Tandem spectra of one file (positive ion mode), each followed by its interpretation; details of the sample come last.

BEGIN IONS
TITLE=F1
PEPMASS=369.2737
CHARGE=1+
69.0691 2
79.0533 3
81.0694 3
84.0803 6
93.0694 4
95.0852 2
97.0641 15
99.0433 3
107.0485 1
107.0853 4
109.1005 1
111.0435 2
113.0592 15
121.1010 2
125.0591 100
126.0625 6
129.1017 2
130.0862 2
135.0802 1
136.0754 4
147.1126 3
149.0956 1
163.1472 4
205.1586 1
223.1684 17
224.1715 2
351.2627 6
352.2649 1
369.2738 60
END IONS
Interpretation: C20H37N2O4+; most likely C20H36N2O4 as [M+H]+. No structure assigned. Confidence 0.77. It comes off at 8.2 min.
Fragment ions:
- m/z 369.2738 C20H37N2O4+ (precursor)
- m/z 351.2627 C20H35N2O3+ (H2O lost)
- m/z 223.1684 C14H23O2+
- m/z 136.0754 C8H10NO+
- m/z 125.0591 C7H9O2+
- m/z 113.0592 C6H9O2+
- m/z 107.0853 C8H11+
- m/z 97.0641 C6H9O+
- m/z 93.0694 C7H9+
- m/z 84.0803 C5H10N+

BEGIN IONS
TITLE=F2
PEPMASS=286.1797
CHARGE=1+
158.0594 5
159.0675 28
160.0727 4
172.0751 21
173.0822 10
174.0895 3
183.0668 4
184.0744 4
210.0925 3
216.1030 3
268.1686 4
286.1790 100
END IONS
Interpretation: C18H24NO2+; most likely C18H23NO2 as [M+H]+. No structure assigned. Confidence 0.99. It comes off at 8.2 min.
Possible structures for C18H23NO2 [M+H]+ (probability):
- CCCCCCC(=O)CCc1cc(=O)c2ccccc2[nH]1 (in silico) (15%)
- 3-methyl-2-octanoyl-1H-quinolin-4-one, CCCCCCCC(=O)c1[nH]c2ccccc2c(=O)c1C (6%)
- CC(=O)CCCCCCCc1cc(=O)c2ccccc2[nH]1 (3%)
- something else (76%)
Fragment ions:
- m/z 286.1790 C18H24NO2+ (precursor)
- m/z 268.1686 C18H22NO+ (H2O lost)
- m/z 184.0744 C12H10NO+
- m/z 183.0668 C12H9NO+•
- m/z 173.0822 C11H11NO+•
- m/z 172.0751 C11H10NO+
- m/z 159.0675 C10H9NO+•
- m/z 158.0594 C10H8NO+

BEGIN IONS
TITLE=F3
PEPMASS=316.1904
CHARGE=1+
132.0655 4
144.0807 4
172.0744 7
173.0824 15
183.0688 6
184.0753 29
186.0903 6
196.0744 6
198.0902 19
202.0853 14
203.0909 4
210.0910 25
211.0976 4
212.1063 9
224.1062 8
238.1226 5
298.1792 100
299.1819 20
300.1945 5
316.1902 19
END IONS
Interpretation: C19H26NO3+; most likely C19H25NO3 as [M+H]+. No structure assigned. Confidence 0.91. It comes off at 8.2 min.
Fragment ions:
- m/z 316.1902 C19H26NO3+ (precursor)
- m/z 298.1792 C19H24NO2+ (H2O lost)
- m/z 238.1226 C16H16NO+ (C3H10O2 lost)
- m/z 212.1063 C14H14NO+
- m/z 202.0853 C12H12NO2+
- m/z 198.0902 C13H12NO+
- m/z 186.0903 C12H12NO+
- m/z 184.0753 C12H10NO+
- m/z 173.0824 C11H11NO+•
- m/z 172.0744 C11H10NO+
- m/z 144.0807 C10H10N+

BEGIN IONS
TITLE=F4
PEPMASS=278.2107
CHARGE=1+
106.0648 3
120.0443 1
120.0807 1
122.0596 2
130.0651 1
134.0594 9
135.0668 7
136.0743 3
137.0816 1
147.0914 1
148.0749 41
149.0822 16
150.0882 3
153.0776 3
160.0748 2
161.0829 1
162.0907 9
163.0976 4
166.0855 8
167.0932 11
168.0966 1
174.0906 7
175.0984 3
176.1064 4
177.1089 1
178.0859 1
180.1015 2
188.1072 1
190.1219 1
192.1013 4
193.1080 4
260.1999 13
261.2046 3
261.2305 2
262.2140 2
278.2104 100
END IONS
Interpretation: Composition C17H28NO2+; not identified further. Confidence 1.00. It comes off at 8.4 min.
Fragment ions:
- m/z 278.2104 C17H28NO2+ (precursor)
- m/z 260.1999 C17H26NO+ (H2O lost)
- m/z 192.1013 C11H14NO2+ (C6H14 lost)
- m/z 180.1015 C10H14NO2+ (C7H14 lost)
- m/z 176.1064 C11H14NO+
- m/z 167.0932 C9H13NO2+•
- m/z 166.0855 C9H12NO2+
- m/z 162.0907 C10H12NO+
- m/z 149.0822 C9H11NO+•
- m/z 148.0749 C9H10NO+
- m/z 136.0743 C8H10NO+
- m/z 135.0668 C8H9NO+•
- m/z 134.0594 C8H8NO+
- m/z 122.0596 C7H8NO+
- m/z 106.0648 C7H8N+

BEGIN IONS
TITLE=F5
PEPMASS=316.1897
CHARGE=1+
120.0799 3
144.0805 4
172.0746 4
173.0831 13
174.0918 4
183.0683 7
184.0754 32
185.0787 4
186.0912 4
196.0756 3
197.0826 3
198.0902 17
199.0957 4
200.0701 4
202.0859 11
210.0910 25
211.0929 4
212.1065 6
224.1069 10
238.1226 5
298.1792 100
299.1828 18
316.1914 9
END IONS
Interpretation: Best formula C19H25NO3 as [M+H]+; not identified further. It comes off at 8.2 min.
Fragment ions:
- m/z 316.1914 C19H26NO3+ (precursor)
- m/z 298.1792 C19H24NO2+ (H2O lost)
- m/z 238.1226 C16H16NO+ (C3H10O2 lost)
- m/z 212.1065 C14H14NO+
- m/z 202.0859 C12H12NO2+
- m/z 198.0902 C13H12NO+
- m/z 186.0912 C12H12NO+
- m/z 184.0754 C12H10NO+
- m/z 173.0831 C11H11NO+•
- m/z 172.0746 C11H10NO+
- m/z 144.0805 C10H10N+

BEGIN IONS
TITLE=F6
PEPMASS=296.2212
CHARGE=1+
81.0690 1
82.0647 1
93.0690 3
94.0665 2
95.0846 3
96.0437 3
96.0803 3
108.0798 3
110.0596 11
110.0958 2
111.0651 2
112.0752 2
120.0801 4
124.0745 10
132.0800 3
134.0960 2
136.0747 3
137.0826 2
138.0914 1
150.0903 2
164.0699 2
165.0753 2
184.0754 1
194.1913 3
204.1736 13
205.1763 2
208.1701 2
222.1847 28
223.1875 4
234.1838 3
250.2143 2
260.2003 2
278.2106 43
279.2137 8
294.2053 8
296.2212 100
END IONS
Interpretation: Composition C17H30NO3+; not identified further. Confidence 0.99. It comes off at 8.3 min.
Fragment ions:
- m/z 296.2212 C17H30NO3+ (precursor)
- m/z 278.2106 C17H28NO2+ (H2O lost)
- m/z 260.2003 C17H26NO+ (2 H2O lost)
- m/z 234.1838 C15H24NO+ (C2H6O2 lost)
- m/z 222.1847 C14H24NO+ (C3H6O2 lost)
- m/z 204.1736 C14H22N+ (C3H8O3 lost)
- m/z 136.0747 C8H10NO+
- m/z 132.0800 C9H10N+
- m/z 124.0745 C7H10NO+
- m/z 120.0801 C8H10N+
- m/z 112.0752 C6H10NO+
- m/z 110.0958 C7H12N+
- m/z 110.0596 C6H8NO+
- m/z 108.0798 C7H10N+
- m/z 96.0803 C6H10N+
- m/z 96.0437 C5H6NO+
- m/z 95.0846 C7H11+
- m/z 93.0690 C7H9+

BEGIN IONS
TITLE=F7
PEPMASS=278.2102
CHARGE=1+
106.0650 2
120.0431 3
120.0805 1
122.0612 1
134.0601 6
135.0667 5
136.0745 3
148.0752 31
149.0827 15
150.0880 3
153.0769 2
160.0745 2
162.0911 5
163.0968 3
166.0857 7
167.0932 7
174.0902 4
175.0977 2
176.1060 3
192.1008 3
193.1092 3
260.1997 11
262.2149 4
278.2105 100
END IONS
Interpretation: Composition C17H28NO2+; not identified further. Confidence 1.00. It comes off at 8.4 min.
Fragment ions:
- m/z 278.2105 C17H28NO2+ (precursor)
- m/z 260.1997 C17H26NO+ (H2O lost)
- m/z 192.1008 C11H14NO2+ (C6H14 lost)
- m/z 176.1060 C11H14NO+
- m/z 167.0932 C9H13NO2+•
- m/z 166.0857 C9H12NO2+
- m/z 162.0911 C10H12NO+
- m/z 149.0827 C9H11NO+•
- m/z 148.0752 C9H10NO+
- m/z 136.0745 C8H10NO+
- m/z 135.0667 C8H9NO+•
- m/z 134.0601 C8H8NO+
- m/z 120.0805 C8H10N+
- m/z 120.0431 C7H6NO+
- m/z 106.0650 C7H8N+

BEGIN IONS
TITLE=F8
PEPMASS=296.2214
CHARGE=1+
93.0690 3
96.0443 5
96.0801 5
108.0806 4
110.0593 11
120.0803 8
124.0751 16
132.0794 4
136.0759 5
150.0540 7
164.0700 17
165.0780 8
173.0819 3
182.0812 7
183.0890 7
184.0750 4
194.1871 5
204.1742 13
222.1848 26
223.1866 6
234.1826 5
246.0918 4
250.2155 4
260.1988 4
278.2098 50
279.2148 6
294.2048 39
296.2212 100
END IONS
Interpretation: C17H30NO3+; most likely C17H29NO3 as [M+H]+. No structure assigned. Confidence 0.85. It comes off at 8.3 min.
Fragment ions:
- m/z 296.2212 C17H30NO3+ (precursor)
- m/z 278.2098 C17H28NO2+ (H2O lost)
- m/z 250.2155 C16H28NO+ (CH2O2 lost)
- m/z 222.1848 C14H24NO+ (C3H6O2 lost)
- m/z 204.1742 C14H22N+ (C3H8O3 lost)
- m/z 183.0890 C9H13NO3+•
- m/z 182.0812 C9H12NO3+
- m/z 165.0780 C9H11NO2+•
- m/z 150.0540 C8H8NO2+
- m/z 136.0759 C8H10NO+
- m/z 132.0794 C9H10N+
- m/z 124.0751 C7H10NO+
- m/z 120.0803 C8H10N+
- m/z 110.0593 C6H8NO+
- m/z 108.0806 C7H10N+
- m/z 96.0801 C6H10N+
- m/z 96.0443 C5H6NO+
- m/z 93.0690 C7H9+

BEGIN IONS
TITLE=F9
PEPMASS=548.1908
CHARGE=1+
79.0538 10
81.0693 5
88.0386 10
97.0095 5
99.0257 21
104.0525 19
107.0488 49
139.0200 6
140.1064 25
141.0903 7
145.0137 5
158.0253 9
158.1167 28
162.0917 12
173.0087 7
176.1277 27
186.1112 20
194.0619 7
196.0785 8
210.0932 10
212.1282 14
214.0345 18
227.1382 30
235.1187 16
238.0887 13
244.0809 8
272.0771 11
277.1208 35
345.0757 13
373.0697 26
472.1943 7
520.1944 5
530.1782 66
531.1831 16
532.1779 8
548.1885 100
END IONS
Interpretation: C23H38N3O6S3+; most likely C23H37N3O6S3 as [M+H]+. No structure assigned. Confidence 0.98. It comes off at 8.2 min.
Fragment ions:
- m/z 548.1885 C23H38N3O6S3+ (precursor)
- m/z 530.1782 C23H36N3O5S3+ (H2O lost)
- m/z 520.1944 C22H38N3O5S3+ (CO lost)
- m/z 373.0697 C15H21N2O3S3+
- m/z 345.0757 C14H21N2O2S3+
- m/z 272.0771 C12H18NO2S2+
- m/z 238.0887 C12H16NO2S+
- m/z 235.1187 C13H17NO3+•
- m/z 227.1382 C11H19N2O3+
- m/z 212.1282 C11H18NO3+
- m/z 210.0932 C11H16NOS+
- m/z 196.0785 C10H14NOS+
- m/z 194.0619 C10H12NOS+
- m/z 186.1112 C9H16NO3+
- m/z 176.1277 C8H18NO3+
- m/z 173.0087 C7H9OS2+
- m/z 158.1167 C8H16NO2+
- m/z 145.0137 C6H9S2+
- m/z 141.0903 C8H13O2+
- m/z 140.1064 C8H14NO+
- m/z 139.0200 C7H7OS+
- m/z 107.0488 C7H7O+
- m/z 104.0525 C4H10NS+
- m/z 99.0257 C5H7S+
- m/z 97.0095 C5H5S+
- m/z 88.0386 C3H6NO2+
- m/z 81.0693 C6H9+
- m/z 79.0538 C6H7+

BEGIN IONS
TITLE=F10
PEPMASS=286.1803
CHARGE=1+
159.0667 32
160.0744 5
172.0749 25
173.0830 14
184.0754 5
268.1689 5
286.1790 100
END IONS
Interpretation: C18H24NO2+; most likely C18H23NO2 as [M+H]+. No structure assigned. Confidence 1.00. It comes off at 8.2 min.
Possible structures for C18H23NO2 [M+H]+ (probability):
- CCCCCCC(=O)CCc1cc(=O)c2ccccc2[nH]1 (in silico) (15%)
- 3-methyl-2-octanoyl-1H-quinolin-4-one, CCCCCCCC(=O)c1[nH]c2ccccc2c(=O)c1C (6%)
- CC(=O)CCCCCCCc1cc(=O)c2ccccc2[nH]1 (3%)
- something else (76%)
Fragment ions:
- m/z 286.1790 C18H24NO2+ (precursor)
- m/z 268.1689 C18H22NO+ (H2O lost)
- m/z 184.0754 C12H10NO+
- m/z 173.0830 C11H11NO+•
- m/z 172.0749 C11H10NO+
- m/z 160.0744 C10H10NO+
- m/z 159.0667 C10H9NO+•

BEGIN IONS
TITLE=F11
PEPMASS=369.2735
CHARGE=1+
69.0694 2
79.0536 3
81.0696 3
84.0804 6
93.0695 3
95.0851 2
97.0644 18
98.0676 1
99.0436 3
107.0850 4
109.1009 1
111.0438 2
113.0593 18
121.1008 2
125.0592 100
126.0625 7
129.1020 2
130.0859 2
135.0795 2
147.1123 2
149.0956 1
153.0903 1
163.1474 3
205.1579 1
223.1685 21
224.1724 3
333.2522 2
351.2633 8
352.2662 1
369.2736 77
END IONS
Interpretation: C20H37N2O4+; most likely C20H36N2O4 as [M+H]+. No structure assigned. Confidence 0.77. It comes off at 8.2 min.
Fragment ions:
- m/z 369.2736 C20H37N2O4+ (precursor)
- m/z 351.2633 C20H35N2O3+ (H2O lost)
- m/z 223.1685 C14H23O2+
- m/z 125.0592 C7H9O2+
- m/z 113.0593 C6H9O2+
- m/z 97.0644 C6H9O+
- m/z 84.0804 C5H10N+

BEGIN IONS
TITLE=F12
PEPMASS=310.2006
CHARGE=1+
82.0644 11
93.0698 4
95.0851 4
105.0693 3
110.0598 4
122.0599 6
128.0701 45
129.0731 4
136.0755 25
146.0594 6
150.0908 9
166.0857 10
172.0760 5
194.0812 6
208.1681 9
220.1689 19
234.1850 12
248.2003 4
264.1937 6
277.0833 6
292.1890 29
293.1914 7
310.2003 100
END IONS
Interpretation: Composition C17H28NO4+; not identified further. Confidence 0.99. It comes off at 8.3 min.
Fragment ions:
- m/z 310.2003 C17H28NO4+ (precursor)
- m/z 292.1890 C17H26NO3+ (H2O lost)
- m/z 248.2003 C16H26NO+ (CH2O3 lost)
- m/z 234.1850 C15H24NO+ (C2H4O3 lost)
- m/z 220.1689 C14H22NO+ (C3H6O3 lost)
- m/z 208.1681 C13H22NO+
- m/z 194.0812 C10H12NO3+
- m/z 166.0857 C9H12NO2+
- m/z 150.0908 C9H12NO+
- m/z 146.0594 C9H8NO+
- m/z 136.0755 C8H10NO+
- m/z 128.0701 C6H10NO2+
- m/z 122.0599 C7H8NO+
- m/z 110.0598 C6H8NO+
- m/z 105.0693 C8H9+
- m/z 95.0851 C7H11+
- m/z 93.0698 C7H9+
- m/z 82.0644 C5H8N+

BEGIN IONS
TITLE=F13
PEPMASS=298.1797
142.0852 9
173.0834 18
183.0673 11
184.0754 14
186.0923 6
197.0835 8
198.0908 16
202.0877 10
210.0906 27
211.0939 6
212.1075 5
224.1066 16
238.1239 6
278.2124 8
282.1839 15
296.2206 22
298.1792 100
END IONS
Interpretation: Unknown. It comes off at 8.2 min.

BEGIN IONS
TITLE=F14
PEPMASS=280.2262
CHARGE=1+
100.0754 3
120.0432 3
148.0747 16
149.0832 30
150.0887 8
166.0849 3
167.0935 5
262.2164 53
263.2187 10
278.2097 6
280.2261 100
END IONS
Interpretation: C17H30NO2+; most likely C17H29NO2 as [M+H]+. No structure assigned. Confidence 0.88. It comes off at 8.3 min.
Fragment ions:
- m/z 280.2261 C17H30NO2+ (precursor)
- m/z 262.2164 C17H28NO+ (H2O lost)
- m/z 166.0849 C9H12NO2+
- m/z 149.0832 C9H11NO+•
- m/z 148.0747 C9H10NO+
- m/z 120.0432 C7H6NO+
- m/z 100.0754 C5H10NO+

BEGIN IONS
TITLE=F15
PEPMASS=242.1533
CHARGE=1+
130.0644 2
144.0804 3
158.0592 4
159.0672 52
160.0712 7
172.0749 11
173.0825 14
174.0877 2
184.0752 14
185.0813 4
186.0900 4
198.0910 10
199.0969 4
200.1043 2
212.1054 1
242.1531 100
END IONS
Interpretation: Composition C16H20NO+; not identified further. Confidence 1.00. It comes off at 8.3 min.
Fragment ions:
- m/z 242.1531 C16H20NO+ (precursor)
- m/z 198.0910 C13H12NO+ (C3H8 lost)
- m/z 186.0900 C12H12NO+ (C4H8 lost)
- m/z 184.0752 C12H10NO+ (C4H10 lost)
- m/z 173.0825 C11H11NO+•
- m/z 172.0749 C11H10NO+ (C5H10 lost)
- m/z 159.0672 C10H9NO+•
- m/z 158.0592 C10H8NO+ (C6H12 lost)
- m/z 144.0804 C10H10N+ (C6H10O lost)

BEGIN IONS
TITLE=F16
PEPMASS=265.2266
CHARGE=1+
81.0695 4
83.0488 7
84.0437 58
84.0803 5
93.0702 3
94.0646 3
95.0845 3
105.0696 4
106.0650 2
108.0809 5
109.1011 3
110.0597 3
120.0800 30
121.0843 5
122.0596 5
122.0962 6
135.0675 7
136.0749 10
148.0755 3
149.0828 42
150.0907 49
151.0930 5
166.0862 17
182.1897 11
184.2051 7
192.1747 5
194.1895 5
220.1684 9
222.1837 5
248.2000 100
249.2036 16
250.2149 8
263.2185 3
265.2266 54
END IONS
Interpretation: Best formula C16H28N2O as [M+H]+; not identified further. It comes off at 8.2 min.
Fragment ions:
- m/z 265.2266 C16H29N2O+ (precursor)
- m/z 248.2000 C16H26NO+ (NH3 lost)
- m/z 222.1837 C14H24NO+ (C2H5N lost)
- m/z 220.1684 C14H22NO+ (C2H7N lost)
- m/z 194.1895 C13H24N+ (C3H5NO lost)
- m/z 192.1747 C13H22N+ (C3H7NO lost)
- m/z 184.2051 C12H26N+ (C4H3NO lost)
- m/z 182.1897 C12H24N+ (C4H5NO lost)
- m/z 150.0907 C9H12NO+
- m/z 149.0828 C9H11NO+•
- m/z 136.0749 C8H10NO+
- m/z 122.0962 C8H12N+
- m/z 122.0596 C7H8NO+
- m/z 120.0800 C8H10N+
- m/z 108.0809 C7H10N+
- m/z 84.0803 C5H10N+
- m/z 84.0437 C4H6NO+
- m/z 83.0488 C5H7O+
- m/z 81.0695 C6H9+

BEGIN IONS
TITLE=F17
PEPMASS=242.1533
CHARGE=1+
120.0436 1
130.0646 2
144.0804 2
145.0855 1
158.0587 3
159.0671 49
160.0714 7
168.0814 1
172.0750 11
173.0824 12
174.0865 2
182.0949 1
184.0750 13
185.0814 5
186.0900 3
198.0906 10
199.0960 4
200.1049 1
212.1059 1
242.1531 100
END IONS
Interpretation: Composition C16H20NO+; not identified further. Confidence 1.00. It comes off at 8.3 min.
Fragment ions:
- m/z 242.1531 C16H20NO+ (precursor)
- m/z 198.0906 C13H12NO+ (C3H8 lost)
- m/z 186.0900 C12H12NO+ (C4H8 lost)
- m/z 184.0750 C12H10NO+ (C4H10 lost)
- m/z 173.0824 C11H11NO+•
- m/z 172.0750 C11H10NO+ (C5H10 lost)
- m/z 159.0671 C10H9NO+•
- m/z 158.0587 C10H8NO+ (C6H12 lost)
- m/z 144.0804 C10H10N+ (C6H10O lost)
- m/z 130.0646 C9H8N+

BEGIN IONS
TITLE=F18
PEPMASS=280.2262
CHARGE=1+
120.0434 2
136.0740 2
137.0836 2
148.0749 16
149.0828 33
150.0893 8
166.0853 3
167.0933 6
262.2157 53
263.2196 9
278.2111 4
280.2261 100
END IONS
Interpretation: C17H30NO2+; most likely C17H29NO2 as [M+H]+. No structure assigned. Confidence 0.88. It comes off at 8.3 min.
Fragment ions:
- m/z 280.2261 C17H30NO2+ (precursor)
- m/z 262.2157 C17H28NO+ (H2O lost)
- m/z 167.0933 C9H13NO2+•
- m/z 166.0853 C9H12NO2+
- m/z 149.0828 C9H11NO+•
- m/z 148.0749 C9H10NO+

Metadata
Species: Burkholderia thailandensis
Mass spectrometer: impact II
Preparation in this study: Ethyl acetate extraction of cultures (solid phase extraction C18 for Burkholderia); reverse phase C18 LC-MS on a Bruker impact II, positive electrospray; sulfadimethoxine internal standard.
Material: bacterial culture extract
Tags: microbeMAAST, Burkholderia, Virbrio
Accession: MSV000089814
